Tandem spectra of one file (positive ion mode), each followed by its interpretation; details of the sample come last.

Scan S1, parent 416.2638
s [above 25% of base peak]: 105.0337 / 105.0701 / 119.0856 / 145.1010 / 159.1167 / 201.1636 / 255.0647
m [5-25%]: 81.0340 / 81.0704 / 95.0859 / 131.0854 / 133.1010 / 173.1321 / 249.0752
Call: Likely formula C21H34O7 ([M+NH4]+, ion C21H38NO7+). Energy setting: 27.5.
Peaks:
- 81.0340 = C5H5O+
- 81.0704 = C6H9+
- 95.0859 = C7H11+
- 105.0337 = C7H5O+
- 105.0701 = C8H9+
- 119.0856 = C9H11+
- 131.0854 = C10H11+
- 133.1010 = C10H13+
- 145.1010 = C11H13+
- 159.1167 = C12H15+
- 173.1321 = C13H17+
- 201.1636 = C15H21+

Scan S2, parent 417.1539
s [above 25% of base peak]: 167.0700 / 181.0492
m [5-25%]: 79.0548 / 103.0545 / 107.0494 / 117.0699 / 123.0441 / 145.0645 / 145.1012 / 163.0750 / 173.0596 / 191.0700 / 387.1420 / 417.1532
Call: Composition C22H25O8+; not identified further. Energy setting: 27.5.
Peaks:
- 79.0548 = C6H7+
- 103.0545 = C8H7+
- 107.0494 = C7H7O+
- 117.0699 = C9H9+
- 123.0441 = C7H7O2+
- 145.0645 = C10H9O+
- 145.1012 = C11H13+
- 163.0750 = C10H11O2+
- 167.0700 = C9H11O3+
- 173.0596 = C11H9O2+
- 181.0492 = C9H9O4+
- 191.0700 = C11H11O3+
- 417.1532 = precursor

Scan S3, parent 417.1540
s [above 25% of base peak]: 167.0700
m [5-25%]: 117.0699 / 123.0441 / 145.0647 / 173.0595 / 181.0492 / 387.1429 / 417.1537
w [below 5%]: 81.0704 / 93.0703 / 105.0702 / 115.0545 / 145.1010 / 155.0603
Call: Composition C22H25O8+; not identified further. Energy setting: 27.5.
Peaks:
- 105.0702 = C8H9+
- 117.0699 = C9H9+
- 123.0441 = C7H7O2+
- 145.0647 = C10H9O+
- 167.0700 = C9H11O3+
- 173.0595 = C11H9O2+
- 181.0492 = C9H9O4+
- 387.1429 = C21H23O7+ (CH2O lost)
- 417.1537 = precursor
Chance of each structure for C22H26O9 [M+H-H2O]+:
- Ciwujiatone, COc1cc(C(=O)C2COC(c3cc(OC)c(O)c(OC)c3)C2CO)cc(OC)c1O (34%)
- none of these (66%)

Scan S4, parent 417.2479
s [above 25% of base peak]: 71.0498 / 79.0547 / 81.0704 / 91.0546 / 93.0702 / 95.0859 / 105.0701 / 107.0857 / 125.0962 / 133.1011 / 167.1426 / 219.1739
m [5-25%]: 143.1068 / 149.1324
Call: Likely formula C21H36O8 ([M+H]+, ion C21H37O8+). Energy setting: 27.5.
Peaks:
- 71.0498 = C4H7O+
- 79.0547 = C6H7+
- 81.0704 = C6H9+
- 91.0546 = C7H7+
- 93.0702 = C7H9+
- 95.0859 = C7H11+
- 105.0701 = C8H9+
- 107.0857 = C8H11+
- 125.0962 = C8H13O+
- 133.1011 = C10H13+
- 143.1068 = C8H15O2+
- 149.1324 = C11H17+
- 167.1426 = C11H19O+
- 219.1739 = C15H23O+

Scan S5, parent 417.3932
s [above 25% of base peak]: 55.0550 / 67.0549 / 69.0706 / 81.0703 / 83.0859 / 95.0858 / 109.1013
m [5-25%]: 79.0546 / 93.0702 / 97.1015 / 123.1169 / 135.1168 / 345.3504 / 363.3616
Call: Likely formula C25H52O4 ([M+H]+, ion C25H53O4+). Class: Fatty Acyls. Energy setting: 27.5.
Peaks:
- 55.0550 = C4H7+
- 67.0549 = C5H7+
- 69.0706 = C5H9+
- 79.0546 = C6H7+
- 81.0703 = C6H9+
- 83.0859 = C6H11+
- 93.0702 = C7H9+
- 95.0858 = C7H11+
- 97.1015 = C7H13+
- 109.1013 = C8H13+
- 123.1169 = C9H15+
- 135.1168 = C10H15+
- 363.3616 = C25H47O+ (3 H2O lost)

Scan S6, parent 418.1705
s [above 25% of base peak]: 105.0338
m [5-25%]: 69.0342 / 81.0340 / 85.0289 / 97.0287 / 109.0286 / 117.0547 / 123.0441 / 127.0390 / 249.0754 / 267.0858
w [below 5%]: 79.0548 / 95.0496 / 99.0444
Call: Likely formula C18H24O10 ([M+NH4]+, ion C18H28NO10+). Energy setting: 27.5.
Peaks:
- 69.0342 = C4H5O+
- 79.0548 = C6H7+
- 81.0340 = C5H5O+
- 85.0289 = C4H5O2+
- 95.0496 = C6H7O+
- 97.0287 = C5H5O2+
- 99.0444 = C5H7O2+
- 105.0338 = C7H5O+
- 109.0286 = C6H5O2+
- 117.0547 = C5H9O3+
- 123.0441 = C7H7O2+
- 127.0390 = C6H7O3+
- 267.0858 = C13H15O6+

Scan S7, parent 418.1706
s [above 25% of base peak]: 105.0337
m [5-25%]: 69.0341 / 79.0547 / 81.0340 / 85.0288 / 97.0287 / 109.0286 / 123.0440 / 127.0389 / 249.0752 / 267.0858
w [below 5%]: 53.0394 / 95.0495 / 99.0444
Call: Likely formula C18H24O10 ([M+NH4]+, ion C18H28NO10+). Energy setting: 27.5.
Peaks:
- 69.0341 = C4H5O+
- 79.0547 = C6H7+
- 81.0340 = C5H5O+
- 85.0288 = C4H5O2+
- 95.0495 = C6H7O+
- 97.0287 = C5H5O2+
- 99.0444 = C5H7O2+
- 105.0337 = C7H5O+
- 109.0286 = C6H5O2+
- 123.0440 = C7H7O2+
- 127.0389 = C6H7O3+
- 267.0858 = C13H15O6+

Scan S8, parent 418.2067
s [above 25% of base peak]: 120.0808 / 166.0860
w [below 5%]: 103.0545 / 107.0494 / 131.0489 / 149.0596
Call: The ion is best explained as C19H32NO9+. Energy setting: 27.5.
Peaks:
- 103.0545 = C8H7+
- 166.0860 = C9H12NO2+

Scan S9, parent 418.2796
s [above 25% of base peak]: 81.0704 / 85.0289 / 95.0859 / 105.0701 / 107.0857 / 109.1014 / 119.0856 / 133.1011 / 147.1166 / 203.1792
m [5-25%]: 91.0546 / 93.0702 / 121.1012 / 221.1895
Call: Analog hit: 2-[(2E)-4-hydroxy-3,7-dimethylocta-2,6-dienoxy]-6-(hydroxymethyl)oxane-3,4,5-triol | CC(C)=CCC(O)C(C)=CCOC1OC(CO)C(O)C(O)C1O | [M+NH4]+ | delta +68.0626 | +C5H8. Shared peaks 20, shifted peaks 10. Likely C21H36O7, observed as [M+NH4]+. The link is tentative. Energy setting: 27.5.
Peaks:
- 81.0704 = C6H9+
- 85.0289 = C4H5O2+
- 91.0546 = C7H7+
- 93.0702 = C7H9+
- 95.0859 = C7H11+
- 105.0701 = C8H9+
- 107.0857 = C8H11+
- 109.1014 = C8H13+
- 119.0856 = C9H11+
- 121.1012 = C9H13+
- 133.1011 = C10H13+
- 147.1166 = C11H15+
- 203.1792 = C15H23+
- 221.1895 = C15H25O+

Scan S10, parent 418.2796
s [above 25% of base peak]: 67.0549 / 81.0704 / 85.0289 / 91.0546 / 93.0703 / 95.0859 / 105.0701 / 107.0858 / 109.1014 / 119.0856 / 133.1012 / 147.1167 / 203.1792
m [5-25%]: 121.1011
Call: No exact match. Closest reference: a known compound, CC(CCOC(=O)CCC(=O)O)CCC1(C)C(C)CCC2(C)C1CC(O)C(O)C2(C)O ([M+NH4]+ 460.3269), shifted by -42.0470 (-C3H6). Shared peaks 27, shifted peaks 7. That gives C21H36O7 ([M+NH4]+). The formula is firmer than the structure. Energy setting: 27.5.
Peaks:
- 67.0549 = C5H7+
- 81.0704 = C6H9+
- 91.0546 = C7H7+
- 93.0703 = C7H9+
- 95.0859 = C7H11+
- 105.0701 = C8H9+
- 107.0858 = C8H11+
- 109.1014 = C8H13+
- 119.0856 = C9H11+
- 121.1011 = C9H13+
- 133.1012 = C10H13+
- 147.1167 = C11H15+
- 203.1792 = C15H23+

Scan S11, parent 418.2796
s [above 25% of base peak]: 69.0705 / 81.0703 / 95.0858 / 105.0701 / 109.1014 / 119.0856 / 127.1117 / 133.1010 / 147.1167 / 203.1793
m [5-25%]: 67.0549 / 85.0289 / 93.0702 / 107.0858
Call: Likely formula C21H36O7 ([M+NH4]+, ion C21H40NO7+). Energy setting: 27.5.
Peaks:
- 67.0549 = C5H7+
- 69.0705 = C5H9+
- 81.0703 = C6H9+
- 85.0289 = C4H5O2+
- 93.0702 = C7H9+
- 95.0858 = C7H11+
- 105.0701 = C8H9+
- 107.0858 = C8H11+
- 109.1014 = C8H13+
- 119.0856 = C9H11+
- 127.1117 = C8H15O+
- 133.1010 = C10H13+
- 147.1167 = C11H15+
- 203.1793 = C15H23+

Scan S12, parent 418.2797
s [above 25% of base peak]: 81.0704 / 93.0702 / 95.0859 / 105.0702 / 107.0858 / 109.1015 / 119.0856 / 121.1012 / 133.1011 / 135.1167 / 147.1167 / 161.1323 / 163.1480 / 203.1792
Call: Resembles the [M+NH4]+ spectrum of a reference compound (CC(CCOC(=O)CCC(=O)O)CCC1(C)C(C)CCC2(C)C1CC(O)C(O)C2(C)O, m/z 460.3269); the precursor differs by -C3H6. (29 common, 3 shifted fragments) That gives C21H36O7 ([M+NH4]+). The scaffold is a hypothesis. Energy setting: 27.5.
Peaks:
- 81.0704 = C6H9+
- 93.0702 = C7H9+
- 95.0859 = C7H11+
- 105.0702 = C8H9+
- 107.0858 = C8H11+
- 109.1015 = C8H13+
- 119.0856 = C9H11+
- 121.1012 = C9H13+
- 133.1011 = C10H13+
- 135.1167 = C10H15+
- 147.1167 = C11H15+
- 161.1323 = C12H17+
- 163.1480 = C12H19+
- 203.1792 = C15H23+

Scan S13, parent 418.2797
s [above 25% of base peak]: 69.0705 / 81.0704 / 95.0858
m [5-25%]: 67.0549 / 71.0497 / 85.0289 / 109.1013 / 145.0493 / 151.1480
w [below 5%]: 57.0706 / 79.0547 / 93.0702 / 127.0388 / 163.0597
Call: Likely formula C21H36O7 ([M+NH4]+, ion C21H40NO7+). Energy setting: 27.5.
Peaks:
- 67.0549 = C5H7+
- 69.0705 = C5H9+
- 71.0497 = C4H7O+
- 79.0547 = C6H7+
- 81.0704 = C6H9+
- 85.0289 = C4H5O2+
- 95.0858 = C7H11+
- 109.1013 = C8H13+
- 145.0493 = C6H9O4+
- 151.1480 = C11H19+
- 163.0597 = C6H11O5+

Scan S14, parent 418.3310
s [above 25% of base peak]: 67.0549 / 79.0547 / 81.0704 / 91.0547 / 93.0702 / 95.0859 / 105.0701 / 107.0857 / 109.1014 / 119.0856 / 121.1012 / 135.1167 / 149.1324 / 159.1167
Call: Composition C26H44NO3+; not identified further. Energy setting: 27.5.
Peaks:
- 67.0549 = C5H7+
- 79.0547 = C6H7+
- 81.0704 = C6H9+
- 91.0547 = C7H7+
- 93.0702 = C7H9+
- 95.0859 = C7H11+
- 105.0701 = C8H9+
- 107.0857 = C8H11+
- 109.1014 = C8H13+
- 119.0856 = C9H11+
- 121.1012 = C9H13+
- 135.1167 = C10H15+
- 149.1324 = C11H17+
- 159.1167 = C12H15+

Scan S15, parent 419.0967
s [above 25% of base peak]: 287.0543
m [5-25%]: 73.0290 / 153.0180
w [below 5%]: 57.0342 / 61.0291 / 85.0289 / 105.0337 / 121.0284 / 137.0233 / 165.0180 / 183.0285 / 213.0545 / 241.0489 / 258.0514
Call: Kaempferol-3-O-arabinoside, C20H18O10, [M+H]+, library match (level 2). SMILES O=c1c(OC2OCC(O)C(O)C2O)c(-c2ccc(O)cc2)oc2cc(O)cc(O)c12 Stereochemistry is not determined. Energy setting: 27.5.
Peaks:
- 57.0342 = C3H5O+
- 61.0291 = C2H5O2+
- 73.0290 = C3H5O2+
- 85.0289 = C4H5O2+
- 121.0284 = C7H5O2+
- 137.0233 = C7H5O3+
- 153.0180 = C7H5O4+
- 165.0180 = C8H5O4+
- 183.0285 = C8H7O5+
- 213.0545 = C13H9O3+
- 241.0489 = C14H9O4+
- 287.0543 = C15H11O6+

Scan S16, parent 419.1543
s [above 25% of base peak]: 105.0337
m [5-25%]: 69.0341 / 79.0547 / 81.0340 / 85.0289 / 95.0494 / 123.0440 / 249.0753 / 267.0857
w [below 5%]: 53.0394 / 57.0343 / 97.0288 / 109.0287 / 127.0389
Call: Likely formula C18H26O11 ([M+H]+, ion C18H27O11+). Class: Fatty Acyls. Energy setting: 27.5.
Peaks:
- 69.0341 = C4H5O+
- 79.0547 = C6H7+
- 81.0340 = C5H5O+
- 85.0289 = C4H5O2+
- 95.0494 = C6H7O+
- 97.0288 = C5H5O2+
- 105.0337 = C7H5O+
- 109.0287 = C6H5O2+
- 123.0440 = C7H7O2+
- 127.0389 = C6H7O3+
- 267.0857 = C13H15O6+
Chance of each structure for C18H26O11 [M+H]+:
- O=C(OCC1OC(OCC(O)C(O)C(O)CO)C(O)C(O)C1O)c1ccccc1 (in silico) (22%)
- none of these (78%)

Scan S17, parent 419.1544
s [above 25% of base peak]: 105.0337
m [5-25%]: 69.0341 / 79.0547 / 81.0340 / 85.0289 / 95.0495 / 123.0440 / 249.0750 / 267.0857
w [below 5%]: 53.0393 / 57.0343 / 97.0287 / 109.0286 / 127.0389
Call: Likely formula C18H26O11 ([M+H]+, ion C18H27O11+). Energy setting: 27.5.
Peaks:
- 69.0341 = C4H5O+
- 79.0547 = C6H7+
- 81.0340 = C5H5O+
- 85.0289 = C4H5O2+
- 95.0495 = C6H7O+
- 105.0337 = C7H5O+
- 109.0286 = C6H5O2+
- 123.0440 = C7H7O2+
- 127.0389 = C6H7O3+
- 267.0857 = C13H15O6+
Chance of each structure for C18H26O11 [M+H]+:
- O=C(OCC1OC(OCC(O)C(O)C(O)CO)C(O)C(O)C1O)c1ccccc1 (in silico) (22%)
- none of these (78%)

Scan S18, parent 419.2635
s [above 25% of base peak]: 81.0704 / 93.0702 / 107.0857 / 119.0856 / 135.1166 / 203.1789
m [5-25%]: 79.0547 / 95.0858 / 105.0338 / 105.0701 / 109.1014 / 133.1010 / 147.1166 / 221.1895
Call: Likely formula C21H38O8 ([M+H]+, ion C21H39O8+). Energy setting: 27.5.
Peaks:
- 79.0547 = C6H7+
- 81.0704 = C6H9+
- 93.0702 = C7H9+
- 95.0858 = C7H11+
- 105.0338 = C7H5O+
- 105.0701 = C8H9+
- 107.0857 = C8H11+
- 109.1014 = C8H13+
- 119.0856 = C9H11+
- 133.1010 = C10H13+
- 135.1166 = C10H15+
- 147.1166 = C11H15+
- 203.1789 = C15H23+
- 221.1895 = C15H25O+

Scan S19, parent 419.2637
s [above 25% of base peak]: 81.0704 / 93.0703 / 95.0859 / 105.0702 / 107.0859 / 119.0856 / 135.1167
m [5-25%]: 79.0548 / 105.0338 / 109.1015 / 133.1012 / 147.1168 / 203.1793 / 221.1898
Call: Likely formula C21H38O8 ([M+H]+, ion C21H39O8+). Energy setting: 27.5.
Peaks:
- 79.0548 = C6H7+
- 81.0704 = C6H9+
- 93.0703 = C7H9+
- 95.0859 = C7H11+
- 105.0338 = C7H5O+
- 105.0702 = C8H9+
- 107.0859 = C8H11+
- 109.1015 = C8H13+
- 119.0856 = C9H11+
- 133.1012 = C10H13+
- 135.1167 = C10H15+
- 147.1168 = C11H15+
- 203.1793 = C15H23+
- 221.1898 = C15H25O+

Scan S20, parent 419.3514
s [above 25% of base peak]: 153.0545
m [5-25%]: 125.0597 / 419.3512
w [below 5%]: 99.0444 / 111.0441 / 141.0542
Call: Likely formula C27H46O3 ([M+H]+, ion C27H47O3+). Energy setting: 27.5.
Peaks:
- 99.0444 = C5H7O2+
- 125.0597 = C7H9O2+
- 153.0545 = C8H9O3+
- 419.3512 = precursor
Chance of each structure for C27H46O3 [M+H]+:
- CCCCCCCCCCCCCCCCCCCCC1=CC(=O)C=C(OC)C1=O (in silico) (8%)
- COc1c(O)cc(O)cc1CCC(C)CCCC(C)CCCC(C)CCC=C(C)C (4%)
- none of these (88%)

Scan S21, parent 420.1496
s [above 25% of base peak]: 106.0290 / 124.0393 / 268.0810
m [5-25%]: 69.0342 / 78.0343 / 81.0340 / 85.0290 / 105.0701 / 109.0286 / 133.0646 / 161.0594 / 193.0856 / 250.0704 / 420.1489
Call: Composition C17H26NO11+; not identified further. Class: Fatty Acyls. Energy setting: 27.5.
Peaks:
- 69.0342 = C4H5O+
- 78.0343 = C5H4N+
- 81.0340 = C5H5O+
- 85.0290 = C4H5O2+
- 105.0701 = C8H9+
- 106.0290 = C6H4NO+
- 109.0286 = C6H5O2+
- 124.0393 = C6H6NO2+
- 133.0646 = C9H9O+
- 161.0594 = C10H9O2+
- 193.0856 = C11H13O3+
- 268.0810 = C12H14NO6+
- 420.1489 = precursor

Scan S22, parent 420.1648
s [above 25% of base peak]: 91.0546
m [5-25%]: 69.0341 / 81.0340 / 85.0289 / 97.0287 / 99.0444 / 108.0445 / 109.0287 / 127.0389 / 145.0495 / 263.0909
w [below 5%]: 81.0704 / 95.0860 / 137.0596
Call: Likely formula C21H22O8 ([M+NH4]+, ion C21H26NO8+). Energy setting: 27.5.
Peaks:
- 69.0341 = C4H5O+
- 81.0340 = C5H5O+
- 85.0289 = C4H5O2+
- 91.0546 = C7H7+
- 95.0860 = C7H11+
- 97.0287 = C5H5O2+
- 99.0444 = C5H7O2+
- 109.0287 = C6H5O2+
- 127.0389 = C6H7O3+
- 137.0596 = C8H9O2+
- 145.0495 = C6H9O4+
- 263.0909 = C14H15O5+
Chance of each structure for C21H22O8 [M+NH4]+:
- O=C(Cc1ccccc1)OCC1OC(OC(=O)c2ccccc2)C(O)C(O)C1O (in silico) (15%)
- none of these (85%)

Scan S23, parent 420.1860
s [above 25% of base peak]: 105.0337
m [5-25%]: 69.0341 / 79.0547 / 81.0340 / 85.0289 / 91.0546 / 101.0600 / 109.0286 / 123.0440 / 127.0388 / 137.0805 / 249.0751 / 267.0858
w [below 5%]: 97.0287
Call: Likely formula C18H26O10 ([M+NH4]+, ion C18H30NO10+). Class: Fatty Acyls. Energy setting: 27.5.
Peaks:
- 69.0341 = C4H5O+
- 79.0547 = C6H7+
- 81.0340 = C5H5O+
- 85.0289 = C4H5O2+
- 91.0546 = C7H7+
- 97.0287 = C5H5O2+
- 101.0600 = C5H9O2+
- 105.0337 = C7H5O+
- 109.0286 = C6H5O2+
- 123.0440 = C7H7O2+
- 127.0388 = C6H7O3+
- 137.0805 = C5H13O4+
Chance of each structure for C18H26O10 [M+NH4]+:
- CC(O)(COC1OC(COC(=O)c2ccccc2)C(O)C(O)C1O)C(O)CO (in silico) (16%)
- none of these (84%)

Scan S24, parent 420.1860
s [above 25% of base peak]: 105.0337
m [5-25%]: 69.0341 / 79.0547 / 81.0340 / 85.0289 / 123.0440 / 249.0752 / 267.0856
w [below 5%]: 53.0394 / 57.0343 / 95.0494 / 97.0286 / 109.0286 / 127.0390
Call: Likely formula C18H26O10 ([M+NH4]+, ion C18H30NO10+). Class: Fatty Acyls. Energy setting: 27.5.
Peaks:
- 69.0341 = C4H5O+
- 79.0547 = C6H7+
- 81.0340 = C5H5O+
- 85.0289 = C4H5O2+
- 95.0494 = C6H7O+
- 97.0286 = C5H5O2+
- 105.0337 = C7H5O+
- 109.0286 = C6H5O2+
- 123.0440 = C7H7O2+
- 127.0390 = C6H7O3+
Chance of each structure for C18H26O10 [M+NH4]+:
- CC(O)(COC1OC(COC(=O)c2ccccc2)C(O)C(O)C1O)C(O)CO (in silico) (16%)
- none of these (84%)

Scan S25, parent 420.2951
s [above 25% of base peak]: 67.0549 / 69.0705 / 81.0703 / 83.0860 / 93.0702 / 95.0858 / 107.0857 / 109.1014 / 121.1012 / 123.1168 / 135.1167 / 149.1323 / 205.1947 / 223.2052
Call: Likely formula C21H38O7 ([M+NH4]+, ion C21H42NO7+). Energy setting: 27.5.
Peaks:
- 67.0549 = C5H7+
- 69.0705 = C5H9+
- 81.0703 = C6H9+
- 83.0860 = C6H11+
- 93.0702 = C7H9+
- 95.0858 = C7H11+
- 107.0857 = C8H11+
- 109.1014 = C8H13+
- 121.1012 = C9H13+
- 123.1168 = C9H15+
- 135.1167 = C10H15+
- 149.1323 = C11H17+
- 205.1947 = C15H25+
- 223.2052 = C15H27O+

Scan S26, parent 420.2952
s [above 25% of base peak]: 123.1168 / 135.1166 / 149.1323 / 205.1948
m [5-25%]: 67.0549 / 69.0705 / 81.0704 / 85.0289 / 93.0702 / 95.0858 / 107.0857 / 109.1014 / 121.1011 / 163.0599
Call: Likely formula C21H38O7 ([M+NH4]+, ion C21H42NO7+). Energy setting: 27.5.
Peaks:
- 67.0549 = C5H7+
- 69.0705 = C5H9+
- 81.0704 = C6H9+
- 85.0289 = C4H5O2+
- 93.0702 = C7H9+
- 95.0858 = C7H11+
- 107.0857 = C8H11+
- 109.1014 = C8H13+
- 121.1011 = C9H13+
- 123.1168 = C9H15+
- 135.1166 = C10H15+
- 149.1323 = C11H17+
- 163.0599 = C6H11O5+
- 205.1948 = C15H25+

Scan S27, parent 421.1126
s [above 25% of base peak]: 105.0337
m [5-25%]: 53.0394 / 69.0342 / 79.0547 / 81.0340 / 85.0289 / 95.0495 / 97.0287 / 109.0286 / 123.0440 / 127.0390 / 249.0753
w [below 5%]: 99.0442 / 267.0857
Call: Level 3: related to the [M+H]+ ion of [(2R,3S,4S,5R,6S)-6-(3,4-dihydroxybenzoyl)oxy-3,4,5-trihydroxyoxan-2-yl]methyl 3,4-dihydroxybenzoate, O=C(OCC1OC(OC(=O)c2ccc(O)c(O)c2)C(O)C(O)C1O)c1ccc(O)c(O)c1, with -O2 (-31.9898 Da). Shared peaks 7, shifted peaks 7. Likely C20H20O10, observed as [M+H]+. Suggests two oxygens fewer. The formula is firmer than the structure. Energy setting: 27.5.
Peaks:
- 53.0394 = C4H5+
- 69.0342 = C4H5O+
- 79.0547 = C6H7+
- 81.0340 = C5H5O+
- 85.0289 = C4H5O2+
- 95.0495 = C6H7O+
- 97.0287 = C5H5O2+
- 99.0442 = C5H7O2+
- 105.0337 = C7H5O+
- 109.0286 = C6H5O2+
- 123.0440 = C7H7O2+
- 127.0390 = C6H7O3+
- 249.0753 = C13H13O5+

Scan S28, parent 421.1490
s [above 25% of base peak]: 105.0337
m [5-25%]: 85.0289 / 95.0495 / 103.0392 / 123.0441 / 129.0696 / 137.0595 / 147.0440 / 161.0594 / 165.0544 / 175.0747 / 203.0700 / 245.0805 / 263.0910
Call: Likely formula C21H24O9 ([M+H]+, ion C21H25O9+). Energy setting: 27.5.
Peaks:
- 85.0289 = C4H5O2+
- 95.0495 = C6H7O+
- 103.0392 = C4H7O3+
- 105.0337 = C7H5O+
- 123.0441 = C7H7O2+
- 129.0696 = C10H9+
- 137.0595 = C8H9O2+
- 147.0440 = C9H7O2+
- 161.0594 = C10H9O2+
- 165.0544 = C9H9O3+
- 175.0747 = C11H11O2+
- 203.0700 = C12H11O3+
- 245.0805 = C14H13O4+
- 263.0910 = C14H15O5+

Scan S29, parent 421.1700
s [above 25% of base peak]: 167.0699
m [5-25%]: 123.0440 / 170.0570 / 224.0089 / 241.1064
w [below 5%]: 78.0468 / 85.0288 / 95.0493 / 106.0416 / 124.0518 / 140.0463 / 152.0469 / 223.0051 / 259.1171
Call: Unknown. Energy setting: 27.5.

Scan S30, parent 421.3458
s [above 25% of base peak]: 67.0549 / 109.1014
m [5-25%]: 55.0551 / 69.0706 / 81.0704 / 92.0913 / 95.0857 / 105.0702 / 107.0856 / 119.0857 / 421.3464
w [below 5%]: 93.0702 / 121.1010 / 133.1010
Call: Tentative composition C30H45O+. Energy setting: 27.5.
Peaks:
- 55.0551 = C4H7+
- 67.0549 = C5H7+
- 69.0706 = C5H9+
- 81.0704 = C6H9+
- 93.0702 = C7H9+
- 95.0857 = C7H11+
- 105.0702 = C8H9+
- 107.0856 = C8H11+
- 109.1014 = C8H13+
- 119.0857 = C9H11+
- 121.1010 = C9H13+
- 133.1010 = C10H13+
- 421.3464 = precursor

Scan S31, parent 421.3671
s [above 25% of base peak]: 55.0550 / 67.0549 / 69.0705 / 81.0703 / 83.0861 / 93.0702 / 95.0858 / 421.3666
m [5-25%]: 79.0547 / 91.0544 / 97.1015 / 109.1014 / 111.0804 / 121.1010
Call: Level 3: related to the [M+H]+ ion of Cholestan-3-One, CC(C)CCCC(C)C1CCC2C3CCC4CC(=O)CCC4(C)C3CCC12C, with +H2O2 (+34.0055 Da). (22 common, 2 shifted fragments) So [M+H]+ of C27H48O3. Probably two hydroxyls across a double bond; the site is not known. The link is tentative. Energy setting: 27.5.
Peaks:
- 55.0550 = C4H7+
- 67.0549 = C5H7+
- 69.0705 = C5H9+
- 79.0547 = C6H7+
- 81.0703 = C6H9+
- 83.0861 = C6H11+
- 91.0544 = C7H7+
- 93.0702 = C7H9+
- 95.0858 = C7H11+
- 97.1015 = C7H13+
- 109.1014 = C8H13+
- 121.1010 = C9H13+
- 421.3666 = precursor

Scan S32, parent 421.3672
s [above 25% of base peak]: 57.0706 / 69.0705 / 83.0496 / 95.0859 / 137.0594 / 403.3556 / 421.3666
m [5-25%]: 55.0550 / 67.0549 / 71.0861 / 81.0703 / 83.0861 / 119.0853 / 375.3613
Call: Composition C27H49O3+; not identified further. Energy setting: 27.5.
Peaks:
- 55.0550 = C4H7+
- 57.0706 = C4H9+
- 67.0549 = C5H7+
- 69.0705 = C5H9+
- 71.0861 = C5H11+
- 81.0703 = C6H9+
- 83.0496 = C5H7O+
- 83.0861 = C6H11+
- 95.0859 = C7H11+
- 119.0853 = C9H11+
- 137.0594 = C8H9O2+
- 375.3613 = C26H47O+ (CH2O2 lost)
- 421.3666 = precursor

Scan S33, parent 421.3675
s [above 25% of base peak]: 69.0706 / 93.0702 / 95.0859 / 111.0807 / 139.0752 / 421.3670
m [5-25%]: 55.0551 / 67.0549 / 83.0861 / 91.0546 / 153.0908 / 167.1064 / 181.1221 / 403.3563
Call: Composition C27H49O3+; not identified further. Energy setting: 27.5.
Peaks:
- 55.0551 = C4H7+
- 67.0549 = C5H7+
- 69.0706 = C5H9+
- 83.0861 = C6H11+
- 91.0546 = C7H7+
- 93.0702 = C7H9+
- 95.0859 = C7H11+
- 111.0807 = C7H11O+
- 139.0752 = C8H11O2+
- 153.0908 = C9H13O2+
- 167.1064 = C10H15O2+
- 181.1221 = C11H17O2+
- 403.3563 = C27H47O2+ (H2O lost)
- 421.3670 = precursor

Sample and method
Source given for the study: Prunus persica
Acquired on: Q Exactive
Dataset: Reference metabolome of Prunus persica, several tissues, redundant spectra removed
